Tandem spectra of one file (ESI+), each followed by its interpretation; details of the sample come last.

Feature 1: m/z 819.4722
221.0537 25
321.1429 120 C12H27NaO6P+
421.2325 999
422.2344 177
What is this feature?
Ion formula C36H78NaO14P2+; adduct and structure open. Class: Organic phosphoric acids and derivatives. Observed at 402 s.

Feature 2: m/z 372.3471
84.0823 61
108.0834 66
125.0966 59 C8H13O+
133.9275 52
196.9952 63
206.0258 56
272.0747 51
281.1170 73
283.1309 60
283.2638 999 C18H35O2+
284.2631 122
310.3090 146 C20H40NO+
335.1980 52
372.3506 64 precursor
Best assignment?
Ion formula C22H46NO3+; adduct and structure open. Observed at 406 s.

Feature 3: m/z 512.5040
255.2282 21
256.2639 999 C16H34NO+
257.2701 140
274.2757 96
283.2633 920 C18H35O2+
284.2684 141
512.5042 544 precursor
Best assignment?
Ion formula C32H66NO3+; adduct and structure open. Class: Fatty Acyls. Observed at 518 s.

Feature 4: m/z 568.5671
79.0571 39
160.0414 57
282.2815 89
283.2615 584 C18H35O2+
284.2947 999 C18H38NO+
285.2977 304
302.3055 104 C18H40NO2+
310.3192 57
311.2955 607 C20H39O2+
312.3259 798 C20H42NO+
313.3323 160
330.3395 75
566.6322 62
568.5673 921 precursor
Annotation?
Ion formula C36H74NO3+; adduct and structure open. Class: Fatty Acyls. Observed at 565 s.

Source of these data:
Mass spectrometer: impact
Run details: method: C18 RP-UHPLC, Bruker Maxis Impact, positive ESI; run type: blank
Data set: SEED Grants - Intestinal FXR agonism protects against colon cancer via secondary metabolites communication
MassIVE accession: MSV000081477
